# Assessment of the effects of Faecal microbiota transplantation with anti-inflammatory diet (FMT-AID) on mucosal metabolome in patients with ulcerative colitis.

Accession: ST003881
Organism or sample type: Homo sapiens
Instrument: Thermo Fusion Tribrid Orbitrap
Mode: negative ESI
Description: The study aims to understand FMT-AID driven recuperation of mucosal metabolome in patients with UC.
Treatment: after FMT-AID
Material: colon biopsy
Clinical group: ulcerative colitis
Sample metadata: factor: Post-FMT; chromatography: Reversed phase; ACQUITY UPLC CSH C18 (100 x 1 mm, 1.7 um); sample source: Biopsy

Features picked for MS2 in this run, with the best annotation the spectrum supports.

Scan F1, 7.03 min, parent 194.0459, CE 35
107.0374:96[C6H5NO-•] 108.0452:8[C6H6NO- (loss of C3H2O3)] 150.0558:100[C8H8NO2- (loss of CO2)] 194.0457:27[C9H8NO4- (precursor)]
Assignment: Ion formula C9H8NO4-; adduct and structure open. Class: Benzene and substituted derivatives. (p = 1.00)

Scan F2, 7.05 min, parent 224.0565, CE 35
50.0136:5 50.0294:5 58.0296:6[C2H4NO- (loss of C8H6O4)] 107.0373:12[C6H5NO-•] 122.0246:14[C6H4NO2- (loss of C4H6O3)] 123.0322:100[C6H5NO2-•] 148.0402:9[C8H6NO2- (loss of C2H4O3)] 150.0557:7[C8H8NO2- (loss of C2H2O3)] 165.0429:27[C8H7NO3-•] 180.0664:17[C9H10NO3- (loss of CO2)]
Assignment: Ion C10H10NO5-, likely [M-H]- of C10H11NO5; structure open. Class: Benzene and substituted derivatives. (p = 1.00).
Chance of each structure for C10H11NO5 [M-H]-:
  14% 3-acetamido-4-hydroxy-5-methoxybenzoic acid, COc1cc(C(=O)O)cc(NC(C)=O)c1O
  7% COc1c(O)cc(C(=O)O)cc1NC(C)=O (in silico)
  3% COc1cc(O)c(C(=O)O)cc1NC(C)=O (in silico)
  76% none of these

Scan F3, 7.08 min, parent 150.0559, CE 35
66.9493:27 107.0372:100[C6H5NO-•] 108.0449:26[C6H6NO- (loss of C2H2O)] 109.9444:28 150.0558:63[C8H8NO2- (precursor)]
Assignment: Ion C8H8NO2-, likely [M-H]- of C8H9NO2; structure open. (p = 0.99).
Chance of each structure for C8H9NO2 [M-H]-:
  36% Acetaminophen, CC(=O)Nc1ccc(O)cc1
  6% 2-Acetamidophenol, CC(=O)Nc1ccccc1O
  58% none of these

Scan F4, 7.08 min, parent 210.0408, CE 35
52.0149:8 79.0014:6 106.0300:8[C6H4NO- (loss of C3H4O4)] 108.0213:9 124.0401:100[C6H6NO2- (loss of C3H2O3)] 150.0192:9[C7H4NO3- (loss of C2H4O2)] 166.0507:9[C8H8NO3- (loss of CO2)] 192.0301:13[C9H6NO4- (loss of H2O)] 198.9305:6 210.0407:16[C9H8NO5- (precursor)]
Assignment: Ion formula C9H8NO5-; adduct and structure open. Class: Benzene and substituted derivatives. (p = 1.00)

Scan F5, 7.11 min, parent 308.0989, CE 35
61.9881:5 68.0825:5 87.0084:100[C3H3O3-] 98.0608:12[C5H8NO-] 170.0456:7[C7H8NO4- (loss of C4H10O5)]
Assignment: Ion formula C11H18NO9-; adduct and structure open. Class: Organooxygen compounds. (p = 1.00)

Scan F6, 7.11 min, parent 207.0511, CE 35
59.0136:44[C2H3O2- (loss of C5H8O5)] 71.0135:17[C3H3O2- (loss of C4H8O5)] 73.0292:100[C3H5O2- (loss of C4H6O5)] 73.9459:18 75.0030:29 75.0084:74[C2H3O3- (loss of C5H8O4)] 101.0240:20[C4H5O3- (loss of C3H6O4)] 101.9407:31 117.9358:19 118.9928:43 135.0297:59[C4H7O5- (loss of C3H4O2)] 145.9302:18 161.0450:69[C6H9O5- (loss of CH2O2)] 162.9825:23
Assignment: Ion formula C7H11O7-; adduct and structure open. (p = 0.99)

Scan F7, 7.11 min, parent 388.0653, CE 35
78.9588:31[O3P-] 96.9693:100[H2O4P-] 138.9798:7[C2H4O5P-] 149.9735:8 149.9825:14 149.9906:10 149.9991:6 150.0079:8 150.0161:5 150.0557:6[C8H8NO2-] 199.0012:10[C4H8O7P- (loss of C7H11NO5)] 222.7574:6 300.0491:6[C8H15NO9P- (loss of C3H4O3)] 337.7602:6
Assignment: Ion formula C11H19NO12P-; adduct and structure open. Class: Organooxygen compounds. (p = 1.00)

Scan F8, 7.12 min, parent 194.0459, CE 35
107.0374:100[C6H5NO-•] 108.0452:8[C6H6NO- (loss of C3H2O3)] 150.0557:91[C8H8NO2- (loss of CO2)] 194.0456:20[C9H8NO4- (precursor)]
Assignment: Best structure, with high confidence: N-Acetyl Mesalazine, CC(=O)Nc1ccc(O)c(C(=O)O)c1 (C9H9NO4, [M-H]-). Class: Benzene and substituted derivatives. (p = 0.96).
Chance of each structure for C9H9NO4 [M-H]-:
  96% N-Acetyl Mesalazine, CC(=O)Nc1ccc(O)c(C(=O)O)c1
  4% none of these

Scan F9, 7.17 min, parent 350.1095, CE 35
87.0085:100[C3H3O3-] 98.0609:14[C5H8NO-] 127.1513:4 132.9564:4 149.1503:4 153.1121:4 170.0456:7[C7H8NO4- (loss of C6H12O6)] 171.8518:4 248.9028:4
Assignment: Ion C13H20NO10-, likely [M-H]- of C13H21NO10; structure open. Class: Organooxygen compounds. (p = 0.94).
Chance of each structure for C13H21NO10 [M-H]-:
  47% N-Acetyl-9-O-acetylneuraminic acid, CC(=O)NC1C(O)CC(O)(C(=O)O)OC1C(O)C(O)COC(C)=O
  10% 7-O-Acetyl-N-acetylneuraminic acid, CC(=O)NC1C(O)CC(O)(C(=O)O)OC1C(OC(C)=O)C(O)CO
  5% CC(=O)NC(C(O)CC(=O)C(=O)O)C(O)C(O)C(O)COC(C)=O
  4% CC(=O)NC1C(O)CC(O)(C(=O)O)OC1C(O)C(CO)OC(C)=O
  3% CC(=O)NC1C(OC(C)=O)CC(O)(C(=O)O)OC1C(O)C(O)CO
  31% none of these

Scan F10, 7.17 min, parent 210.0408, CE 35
84.0730:8 108.0214:11[C6H4O2-•] 123.0323:10[C6H5NO2-•] 124.0401:100[C6H6NO2- (loss of C3H2O3)] 150.0192:9[C7H4NO3- (loss of C2H4O2)] 166.0501:11[C8H8NO3- (loss of CO2)] 192.0298:9[C9H6NO4- (loss of H2O)] 210.0407:12[C9H8NO5- (precursor)]
Assignment: Ion formula C9H8NO5-; adduct and structure open. Class: Benzene and substituted derivatives. (p = 1.00)

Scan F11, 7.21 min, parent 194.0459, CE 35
107.0374:97[C6H5NO-•] 108.0452:9[C6H6NO- (loss of C3H2O3)] 150.0557:100[C8H8NO2- (loss of CO2)] 194.0456:25[C9H8NO4- (precursor)]
Assignment: Best structure, with high confidence: N-Acetyl Mesalazine, CC(=O)Nc1ccc(O)c(C(=O)O)c1 (C9H9NO4, [M-H]-). Class: Benzene and substituted derivatives. (p = 0.96).
Chance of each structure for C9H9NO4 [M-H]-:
  96% N-Acetyl Mesalazine, CC(=O)Nc1ccc(O)c(C(=O)O)c1
  4% none of these

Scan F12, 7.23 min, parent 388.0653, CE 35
55.0793:5 78.9587:32[O3P-] 96.9693:100[H2O4P-] 98.0607:9[C5H8NO-] 118.1183:6 150.0559:6[C8H8NO2-] 165.9586:6 174.9560:6 175.1900:5 199.0006:13[C4H8O7P- (loss of C7H11NO5)] 224.0806:5 232.0714:6 286.7766:6 370.0551:8
Assignment: Ion formula C11H19NO12P-; adduct and structure open. Class: Organooxygen compounds. (p = 1.00)

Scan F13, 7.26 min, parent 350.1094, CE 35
87.0084:100[C3H3O3-] 98.0610:8[C5H8NO-] 104.0894:5 148.0864:4 170.0458:9[C7H8NO4- (loss of C6H12O6)] 249.9303:4 273.1741:4 275.9042:5
Assignment: Ion C13H20NO10-, likely [M-H]- of C13H21NO10; structure open. Class: Organooxygen compounds. (p = 0.93).
Chance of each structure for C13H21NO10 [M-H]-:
  49% N-Acetyl-9-O-acetylneuraminic acid, CC(=O)NC1C(O)CC(O)(C(=O)O)OC1C(O)C(O)COC(C)=O
  11% 7-O-Acetyl-N-acetylneuraminic acid, CC(=O)NC1C(O)CC(O)(C(=O)O)OC1C(OC(C)=O)C(O)CO
  6% CC(=O)NC1C(OC(C)=O)CC(O)(C(=O)O)OC1C(O)C(O)CO
  4% CC(=O)NC1C(O)CC(O)(C(=O)O)OC1C(O)C(CO)OC(C)=O
  30% none of these

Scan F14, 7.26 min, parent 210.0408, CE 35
69.0342:13[C4H5O- (loss of C5H3NO4)] 108.0216:14[C6H4O2-•] 124.0400:100[C6H6NO2- (loss of C3H2O3)] 192.0299:17[C9H6NO4- (loss of H2O)] 210.0407:18[C9H8NO5- (precursor)]
Assignment: Ion formula C9H8NO5-; adduct and structure open. (p = 0.98)

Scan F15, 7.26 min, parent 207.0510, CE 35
59.0135:64[C2H3O2- (loss of C5H8O5)] 73.0292:100[C3H5O2- (loss of C4H6O5)] 73.9459:23 75.0084:62[C2H3O3- (loss of C5H8O4)] 101.0241:27[C4H5O3- (loss of C3H6O4)] 101.9407:29 118.9928:35 135.0295:59[C4H7O5- (loss of C3H4O2)] 149.9702:21 149.9777:22 149.9862:38 149.9951:25 161.0452:58[C6H9O5- (loss of CH2O2)] 162.9826:27
Assignment: Ion formula C7H11O7-; adduct and structure open. (p = 1.00)

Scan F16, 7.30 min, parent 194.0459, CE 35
107.0373:100[C6H5NO-•] 108.0451:9[C6H6NO- (loss of C3H2O3)] 150.0557:87[C8H8NO2- (loss of CO2)] 194.0456:21[C9H8NO4- (precursor)]
Assignment: Best structure, with high confidence: N-Acetyl Mesalazine, CC(=O)Nc1ccc(O)c(C(=O)O)c1 (C9H9NO4, [M-H]-). Class: Benzene and substituted derivatives. (p = 0.96).
Chance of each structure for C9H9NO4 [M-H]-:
  96% N-Acetyl Mesalazine, CC(=O)Nc1ccc(O)c(C(=O)O)c1
  4% none of these

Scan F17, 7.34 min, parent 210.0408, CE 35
61.9439:8 69.0344:12[C4H5O- (loss of C5H3NO4)] 80.8859:8 94.9921:8 124.0401:100[C6H6NO2- (loss of C3H2O3)] 150.0194:17[C7H4NO3- (loss of C2H4O2)] 210.0406:19[C9H8NO5- (precursor)]
Assignment: Ion formula C9H8NO5-; adduct and structure open. Class: Benzene and substituted derivatives. (p = 1.00)

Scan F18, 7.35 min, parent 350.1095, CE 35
69.0107:3 84.8885:3 87.0085:100[C3H3O3-] 98.0608:12[C5H8NO-] 170.0456:6[C7H8NO4- (loss of C6H12O6)] 199.8780:4 302.7904:4
Assignment: Ion C13H20NO10-, likely [M-H]- of C13H21NO10; structure open. Class: Organooxygen compounds. (p = 0.95).
Chance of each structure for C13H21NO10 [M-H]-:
  47% N-Acetyl-9-O-acetylneuraminic acid, CC(=O)NC1C(O)CC(O)(C(=O)O)OC1C(O)C(O)COC(C)=O
  10% 7-O-Acetyl-N-acetylneuraminic acid, CC(=O)NC1C(O)CC(O)(C(=O)O)OC1C(OC(C)=O)C(O)CO
  5% CC(=O)NC(C(O)CC(=O)C(=O)O)C(O)C(O)C(O)COC(C)=O
  4% CC(=O)NC1C(O)CC(O)(C(=O)O)OC1C(O)C(CO)OC(C)=O
  3% CC(=O)NC1C(OC(C)=O)CC(O)(C(=O)O)OC1C(O)C(O)CO
  31% none of these

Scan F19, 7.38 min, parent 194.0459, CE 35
107.0374:100[C6H5NO-•] 108.0452:9[C6H6NO- (loss of C3H2O3)] 150.0558:99[C8H8NO2- (loss of CO2)] 194.0456:26[C9H8NO4- (precursor)]
Assignment: Best structure, with high confidence: N-Acetyl Mesalazine, CC(=O)Nc1ccc(O)c(C(=O)O)c1 (C9H9NO4, [M-H]-). Class: Benzene and substituted derivatives. (p = 0.96).
Chance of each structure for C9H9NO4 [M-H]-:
  96% N-Acetyl Mesalazine, CC(=O)Nc1ccc(O)c(C(=O)O)c1
  4% none of these

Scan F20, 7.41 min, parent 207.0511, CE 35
59.0136:41[C2H3O2- (loss of C5H8O5)] 71.0136:22[C3H3O2- (loss of C4H8O5)] 73.0292:100[C3H5O2- (loss of C4H6O5)] 73.9459:16 75.0031:26 75.0084:50[C2H3O3- (loss of C5H8O4)] 83.0237:11 101.0240:22[C4H5O3- (loss of C3H6O4)] 101.9406:35 118.9927:24 135.0297:60[C4H7O5- (loss of C3H4O2)] 161.0452:42[C6H9O5- (loss of CH2O2)] 162.9829:29 172.9966:14
Assignment: Ion formula C7H11O7-; adduct and structure open. (p = 0.99)

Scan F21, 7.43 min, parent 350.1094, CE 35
74.9194:5 87.0085:100[C3H3O3-] 98.0608:13[C5H8NO-] 170.0458:11[C7H8NO4- (loss of C6H12O6)] 193.1965:4 204.8871:4 275.9070:6 308.1230:4
Assignment: Ion C13H20NO10-, likely [M-H]- of C13H21NO10; structure open. Class: Organooxygen compounds. (p = 0.93).
Chance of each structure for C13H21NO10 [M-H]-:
  49% N-Acetyl-9-O-acetylneuraminic acid, CC(=O)NC1C(O)CC(O)(C(=O)O)OC1C(O)C(O)COC(C)=O
  11% 7-O-Acetyl-N-acetylneuraminic acid, CC(=O)NC1C(O)CC(O)(C(=O)O)OC1C(OC(C)=O)C(O)CO
  6% CC(=O)NC1C(OC(C)=O)CC(O)(C(=O)O)OC1C(O)C(O)CO
  4% CC(=O)NC1C(O)CC(O)(C(=O)O)OC1C(O)C(CO)OC(C)=O
  30% none of these

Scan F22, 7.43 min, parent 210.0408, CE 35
61.9882:11 124.0400:100[C6H6NO2- (loss of C3H2O3)] 126.9662:8 150.0194:18[C7H4NO3- (loss of C2H4O2)] 192.0301:16[C9H6NO4- (loss of H2O)] 210.0411:20[C9H8NO5- (precursor)]
Assignment: Ion formula C9H8NO5-; adduct and structure open. Class: Benzene and substituted derivatives. (p = 1.00)

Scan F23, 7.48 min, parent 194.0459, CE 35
107.0374:100[C6H5NO-•] 108.0452:9[C6H6NO- (loss of C3H2O3)] 150.0557:86[C8H8NO2- (loss of CO2)] 194.0456:19[C9H8NO4- (precursor)]
Assignment: Best structure, with high confidence: N-Acetyl Mesalazine, CC(=O)Nc1ccc(O)c(C(=O)O)c1 (C9H9NO4, [M-H]-). Class: Benzene and substituted derivatives. (p = 0.96).
Chance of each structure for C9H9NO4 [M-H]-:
  96% N-Acetyl Mesalazine, CC(=O)Nc1ccc(O)c(C(=O)O)c1
  4% none of these

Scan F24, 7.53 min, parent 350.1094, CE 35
78.8933:4 87.0084:100[C3H3O3-] 98.0609:11[C5H8NO-] 119.1591:4 137.8318:4 144.0958:5 170.0457:12[C7H8NO4- (loss of C6H12O6)] 275.9064:5
Assignment: Ion C13H20NO10-, likely [M-H]- of C13H21NO10; structure open. Class: Organooxygen compounds. (p = 0.93).
Chance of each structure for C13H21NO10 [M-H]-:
  49% N-Acetyl-9-O-acetylneuraminic acid, CC(=O)NC1C(O)CC(O)(C(=O)O)OC1C(O)C(O)COC(C)=O
  11% 7-O-Acetyl-N-acetylneuraminic acid, CC(=O)NC1C(O)CC(O)(C(=O)O)OC1C(OC(C)=O)C(O)CO
  6% CC(=O)NC1C(OC(C)=O)CC(O)(C(=O)O)OC1C(O)C(O)CO
  4% CC(=O)NC1C(O)CC(O)(C(=O)O)OC1C(O)C(CO)OC(C)=O
  30% none of these

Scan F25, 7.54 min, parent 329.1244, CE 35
59.0136:52[C2H3O2-] 71.0136:39[C3H3O2-] 73.0292:60[C3H5O2-] 85.0293:27[C4H5O2-] 89.0245:9[C3H5O3-] 97.0291:10[C5H5O2-] 101.0241:58[C4H5O3-] 102.9334:19 107.0378:9 110.0018:10 150.0555:11 163.0609:80[C6H11O5- (loss of C9H10O3)] 283.1186:100[C14H19O6- (loss of CH2O2)] 295.7695:9
Assignment: Ion formula C15H21O8-; adduct and structure open. (p = 1.00)

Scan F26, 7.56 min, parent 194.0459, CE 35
107.0374:93[C6H5NO-•] 108.0451:8[C6H6NO- (loss of C3H2O3)] 150.0557:100[C8H8NO2- (loss of CO2)] 194.0456:27[C9H8NO4- (precursor)]
Assignment: Ion formula C9H8NO4-; adduct and structure open. Class: Benzene and substituted derivatives. (p = 1.00)

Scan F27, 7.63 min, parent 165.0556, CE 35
72.9927:8[C2HO3- (loss of C7H8)] 78.9587:37 96.9598:73 96.9694:23 108.9373:12 119.0500:17[C8H7O- (loss of CH2O2)] 121.0292:100[C7H5O2- (loss of C2H4O)] 121.0656:18[C8H9O- (loss of CO2)] 136.9321:19 147.0450:31[C9H7O2- (loss of H2O)] 162.0438:8 165.0552:12[C9H9O3- (precursor)]
Assignment: Ion formula C9H9O3-; adduct and structure open. (p = 1.00)

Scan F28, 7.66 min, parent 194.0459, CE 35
107.0373:100[C6H5NO-•] 108.0452:8[C6H6NO- (loss of C3H2O3)] 150.0557:88[C8H8NO2- (loss of CO2)] 194.0456:19[C9H8NO4- (precursor)]
Assignment: Best structure, with high confidence: N-Acetyl Mesalazine, CC(=O)Nc1ccc(O)c(C(=O)O)c1 (C9H9NO4, [M-H]-). Class: Benzene and substituted derivatives. (p = 0.96).
Chance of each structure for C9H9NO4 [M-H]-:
  96% N-Acetyl Mesalazine, CC(=O)Nc1ccc(O)c(C(=O)O)c1
  4% none of these

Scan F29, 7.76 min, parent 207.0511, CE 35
59.0136:38[C2H3O2- (loss of C5H8O5)] 71.0136:27[C3H3O2- (loss of C4H8O5)] 73.0292:100[C3H5O2- (loss of C4H6O5)] 73.9457:22 75.0030:19 75.0085:55[C2H3O3- (loss of C5H8O4)] 101.0240:22[C4H5O3- (loss of C3H6O4)] 101.9407:22 106.0474:15 118.9933:15 120.0511:15 135.0296:48[C4H7O5- (loss of C3H4O2)] 161.0454:53[C6H9O5- (loss of CH2O2)] 162.9826:17
Assignment: Ion formula C7H11O7-; adduct and structure open. (p = 0.99)

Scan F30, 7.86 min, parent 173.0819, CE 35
57.0343:4[C3H5O- (loss of C5H8O3)] 83.0499:16[C5H7O- (loss of C3H6O3)] 93.0342:15 109.0656:7[C7H9O- (loss of CH2O2 + H2O)] 111.0812:100[C7H11O- (loss of CH2O3)] 129.0919:5[C7H13O2- (loss of CO2)] 173.0816:37[C8H13O4- (precursor)]
Assignment: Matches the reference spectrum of Suberic acid. Formula C8H14O4, ion [M-H]-, structure O=C(O)CCCCCCC(=O)O. Lipid shorthand: FA 8:1;O2. (Fatty Acyls)

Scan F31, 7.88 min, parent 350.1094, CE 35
87.0085:100[C3H3O3-] 98.0609:12[C5H8NO-] 101.0519:5 170.0457:10[C7H8NO4- (loss of C6H12O6)] 227.8848:7 248.0995:5
Assignment: Ion C13H20NO10-, likely [M-H]- of C13H21NO10; structure open. Class: Organooxygen compounds. (p = 0.94).
Chance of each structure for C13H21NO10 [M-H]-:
  49% N-Acetyl-9-O-acetylneuraminic acid, CC(=O)NC1C(O)CC(O)(C(=O)O)OC1C(O)C(O)COC(C)=O
  11% 7-O-Acetyl-N-acetylneuraminic acid, CC(=O)NC1C(O)CC(O)(C(=O)O)OC1C(OC(C)=O)C(O)CO
  6% CC(=O)NC1C(OC(C)=O)CC(O)(C(=O)O)OC1C(O)C(O)CO
  4% CC(=O)NC1C(O)CC(O)(C(=O)O)OC1C(O)C(CO)OC(C)=O
  30% none of these

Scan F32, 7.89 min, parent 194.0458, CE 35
104.9287:5 107.0374:100[C6H5NO-•] 108.0452:8[C6H6NO- (loss of C3H2O3)] 150.0014:2 150.0557:85[C8H8NO2- (loss of CO2)] 194.0456:17[C9H8NO4- (precursor)]
Assignment: Ion formula C9H8NO4-; adduct and structure open. Class: Benzene and substituted derivatives. (p = 1.00)

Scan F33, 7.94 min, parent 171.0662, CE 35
79.9571:9 127.0761:100[C7H11O2- (loss of CO2)] 171.0657:13[C8H11O4- (precursor)]
Assignment: Ion C8H11O4-, likely [M-H]- of C8H12O4; structure open. (p = 0.99)
